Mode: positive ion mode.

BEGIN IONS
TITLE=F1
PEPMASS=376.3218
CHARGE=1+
376.320 100 precursor
304.300 30 C21H38N+
134.097 29 C9H12N+
332.331 24 C23H42N+
94.065 18 C6H8N+
120.081 13 C8H10N+
79.054 4 C6H7+
END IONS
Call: Ion formula C24H42NO2+; adduct and structure open. Estimated probability 0.99. Elutes at 16.0 min.
Ranked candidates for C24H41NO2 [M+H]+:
- ethyl 4-(pentadecylamino)benzoate, CCCCCCCCCCCCCCCNc1ccc(C(=O)OCC)cc1, p=0.21
- 4-(heptadecylamino)benzoic acid, CCCCCCCCCCCCCCCCCNc1ccc(C(=O)O)cc1, p=0.07
- CCCCCCCCCCCCCCCNC(Cc1ccccc1)C(=O)O, p=0.03
- none of these, p=0.69

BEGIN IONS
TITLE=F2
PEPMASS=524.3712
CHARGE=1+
184.073 100 C5H15NO4P+
524.370 65 precursor
104.107 52 C5H14NO+
86.097 19 C5H12N+
125.000 15 C2H6O4P+
185.077 6
166.063 5 C5H13NO3P+
END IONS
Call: lysophosphatidylcholine; LPC 18:0; C26H54NO7P; [M+H]+. Elutes at 14.1 min.

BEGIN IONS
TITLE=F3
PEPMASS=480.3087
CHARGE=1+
339.289 100 C21H39O3+
308.295 37 C20H38NO+
341.304 28 C21H41O3+
104.107 27 C5H14NO+
480.308 21 precursor
184.073 12 C5H15NO4P+
83.086 11 C6H11+
462.297 9 C23H45NO6P+
95.085 8 C7H11+
97.101 7 C7H13+
END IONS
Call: Ion formula C23H47NO7P+; adduct and structure open. Estimated probability 1.00. Elutes at 13.7 min.

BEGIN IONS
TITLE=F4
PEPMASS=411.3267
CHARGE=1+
173.096 100 C12H13O+
191.106 67 C12H15O2+
411.325 54 precursor
175.112 19 C12H15O+
393.314 16 C28H41O+
145.101 8 C11H13+
69.070 6 C5H9+
215.143 5 C15H19O+
187.112 4 C13H15O+
END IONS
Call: Ion formula C28H43O2+; adduct and structure open. Likely class: Steroids and steroid derivatives. Estimated probability 1.00. Elutes at 16.9 min.

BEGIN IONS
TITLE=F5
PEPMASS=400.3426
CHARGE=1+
85.029 100 C4H5O2+
400.342 66 precursor
136.062 55
144.102 5 C7H14NO2+
END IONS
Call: Lipid: CAR 16:0 (C23H45NO4, [M+H]+). The spectrum gives chain length, not branching or attachment site. Elutes at 14.6 min.

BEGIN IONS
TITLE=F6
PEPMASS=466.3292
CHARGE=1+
466.328 100 precursor
294.315 75 C20H40N+
312.326 16 C20H42NO+
155.010 8 C3H8O5P+
84.081 8 C5H10N+
448.319 7 C23H47NO5P+
98.984 5 H4O4P+
END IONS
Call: Likely formula C23H48NO6P ([M+H]+, ion C23H49NO6P+). Estimated probability 0.96. Elutes at 14.5 min.

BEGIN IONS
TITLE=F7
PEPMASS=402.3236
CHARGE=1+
136.062 100 C5H6N5+
402.322 72 precursor
85.029 32
400.342 27
END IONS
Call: Likely formula C23H39N5O ([M+H]+, ion C23H40N5O+). Estimated probability 0.98. Elutes at 14.8 min.
Ranked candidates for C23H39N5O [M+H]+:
- CCCCCCCCCCCCCCCCCC(=O)Nc1ncnc2nc[nH]c12 (in silico), p=0.20
- none of these, p=0.80

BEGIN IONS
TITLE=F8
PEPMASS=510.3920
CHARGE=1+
104.107 100 C5H14NO+
510.391 91 precursor
184.073 56 C5H15NO4P+
125.000 29 C2H6O4P+
86.097 27 C5H12N+
166.063 11 C5H13NO3P+
105.110 7
END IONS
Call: C26H56NO6P, seen as [M+H]+: LPC O-18:0. Branching and the place of the chain on the backbone are not determined. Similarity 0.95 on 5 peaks. Elutes at 14.5 min.

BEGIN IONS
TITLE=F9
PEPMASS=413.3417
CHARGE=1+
173.096 100 C12H13O+
191.107 80 C12H15O2+
413.341 49 precursor
175.112 23 C12H15O+
395.331 16 C28H43O+
145.101 7 C11H13+
95.086 6 C7H11+
213.127 5 C15H17O+
187.113 4 C13H15O+
END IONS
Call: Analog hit: Ergosterol peroxide | CC(C)C(C)C=CC(C)C1CCC2C1(C)CCC1C23C=CC2(CC(O)CCC12C)OO3 | [M+H-H2O]+ | delta +2.0157 | +H2. That gives C28H45O2+. Suggests two more hydrogens (a reduced form). Treat the relationship as a lead only. Elutes at 17.5 min.

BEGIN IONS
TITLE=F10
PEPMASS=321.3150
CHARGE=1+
321.315 100 precursor
95.086 21 C7H11+
81.070 18 C6H9+
135.117 8 C10H15+
121.101 8 C9H13+
69.071 5 C5H9+
END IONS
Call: Ion formula C22H41O+; adduct and structure open. Estimated probability 0.96. Elutes at 18.9 min.

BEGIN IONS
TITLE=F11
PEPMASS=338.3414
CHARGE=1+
338.341 100 precursor
83.086 24 C6H11+
321.315 19 C22H41O+
97.101 18 C7H13+
95.086 13 C7H11+
100.076 11 C5H10NO+
69.070 10 C5H9+
81.070 9 C6H9+
121.101 9 C9H13+
135.117 8 C10H15+
END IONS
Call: Tentative: FA 22:1 amide (C22H43NO, [M+H]+). Elutes at 20.3 min.

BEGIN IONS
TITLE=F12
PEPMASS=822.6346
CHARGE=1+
184.073 100 C5H15NO4P+
411.326 15 C28H43O2+
822.634 12 precursor
END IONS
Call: ether phosphatidylcholine; PC O-40:5; C48H88NO7P; [M+H]+. Elutes at 16.8 min.

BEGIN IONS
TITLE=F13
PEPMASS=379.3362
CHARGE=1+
379.335 100 precursor
81.070 34 C6H9+
157.101 31 C12H13+
211.147 16 C16H19+
183.116 15 C14H15+
197.132 14 C15H17+
145.102 9 C11H13+
225.164 9 C17H21+
95.086 9 C7H11+
159.116 9 C12H15+
END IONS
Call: Ion formula C28H43+; adduct and structure open. Estimated probability 0.97. Elutes at 20.5 min.
Ranked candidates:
- Cc1c2c(cc3c1CCC1(C)C3CCC1C(C)CCC(C)C(C)C)CCC=C2 as [M+H]+, p=0.07
- C=C1C(=CC=C2CCCC3(C)C2CCC3C(C)CCC(C)C(C)C)CC(O)CC1O as [M+H-2H2O]+, p=0.05
- Cc1c2c(cc3c1CCC1(C)C3CCC1C(C)CCC(C)C(C)C)CC(O)CC2 as [M+H-H2O]+, p=0.04
- none of these, p=0.84

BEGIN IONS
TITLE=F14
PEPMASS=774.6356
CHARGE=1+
184.073 100 C5H15NO4P+
344.354 15 C21H46NO2+
774.633 11 precursor
END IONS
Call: [M+H]+ of PC O-36:1, C44H88NO7P (rule-based lipid annotation). Elutes at 18.4 min.

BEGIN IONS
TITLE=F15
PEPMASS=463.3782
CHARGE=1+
463.377 100 precursor
139.075 68 C8H11O2+
445.368 26 C29H49O3+
127.075 22 C7H11O2+
177.091 8 C11H13O2+
105.070 8 C8H9+
71.086 7 C5H11+
85.101 6 C6H13+
151.075 5 C9H11O2+
END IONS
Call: Best ion formula, uncertain: C29H51O4+. Estimated probability 0.58. Elutes at 19.0 min.
Ranked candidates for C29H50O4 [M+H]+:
- Alpha-Tocospiro A, CC(=O)C1(O)C(C)=C(C)C(=O)C12CCC(C)(CCCC(C)CCCC(C)CCCC(C)C)O2, p=0.24
- CC(=O)C12OC(C)(CCCC(C)CCCC(C)CCCC(C)C)CCC1(O)C(=O)C(C)=C2C, p=0.07
- CC1=C(C)C(=O)C2(C)OC(C)(CCCC(C)CCCC(C)CCCC(C)C)CCC2(O)C1=O, p=0.05
- CC1=C(C)C(=O)C2(CCC(C)(O)CCCC(C)CCCC(C)CCCC(C)C)OC2(C)C1=O, p=0.05
- CC1=C(C)C(=O)C2(CCC(C)(CCCC(C)CCCC(C)CCCC(C)C)O2)C(C)(O)C1=O, p=0.05
- none of these, p=0.54

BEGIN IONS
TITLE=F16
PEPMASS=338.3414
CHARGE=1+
338.341 100 precursor
321.315 21 C22H41O+
83.086 14 C6H11+
97.101 12 C7H13+
303.304 9 C22H39+
95.086 8 C7H11+
69.070 7 C5H9+
81.070 6 C6H9+
100.076 6 C5H10NO+
114.091 6 C6H12NO+
END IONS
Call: Likely formula C22H43NO ([M+H]+, ion C22H44NO+). Estimated probability 0.97. Elutes at 18.8 min.

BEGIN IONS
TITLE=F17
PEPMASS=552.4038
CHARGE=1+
184.073 100 C5H15NO4P+
104.107 40 C5H14NO+
552.400 37 precursor
86.097 14 C5H12N+
125.000 13 C2H6O4P+
143.086 4 C11H11+
END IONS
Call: Lipid: LPC 20:0 (C28H58NO7P, [M+H]+). Branching and the place of the chain on the backbone are not determined. Elutes at 15.5 min.

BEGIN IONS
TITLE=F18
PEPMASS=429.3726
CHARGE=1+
165.091 100 C10H13O2+
429.372 88 precursor
191.106 19 C12H15O2+
177.091 14 C11H13O2+
149.096 14 C10H13O+
163.112 11 C11H15O+
205.122 10 C13H17O2+
137.096 5 C9H13O+
END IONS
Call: Ion formula C29H49O2+; adduct and structure open. Estimated probability 0.99. Elutes at 20.2 min.

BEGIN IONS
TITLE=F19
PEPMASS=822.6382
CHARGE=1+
184.073 100 C5H15NO4P+
413.341 12 C28H45O2+
822.633 11 precursor
END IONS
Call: Level 3: PC O-40:5 | C48H88NO7P | [M+H]+. Sum composition; the individual chains are not resolved. Elutes at 17.3 min.

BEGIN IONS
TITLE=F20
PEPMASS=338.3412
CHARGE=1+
338.341 100 precursor
83.086 19 C6H11+
321.315 19 C22H41O+
97.101 15 C7H13+
95.086 9 C7H11+
81.070 9 C6H9+
100.076 9 C5H10NO+
114.092 8 C6H12NO+
69.070 8 C5H9+
303.304 8 C22H39+
END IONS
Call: C22H43NO, [M+H]+: FA 22:1 amide or an isomer (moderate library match). Double-bond position and branching are not determined. Elutes at 19.6 min.

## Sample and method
Organism or sample type: Orbicella faveolata
MS platform: impact II
Preparation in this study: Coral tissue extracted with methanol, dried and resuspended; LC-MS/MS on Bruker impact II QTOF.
Setting: Sand
Material: coral tissue extract
Health: SCTLD present
Time: Fall
Study: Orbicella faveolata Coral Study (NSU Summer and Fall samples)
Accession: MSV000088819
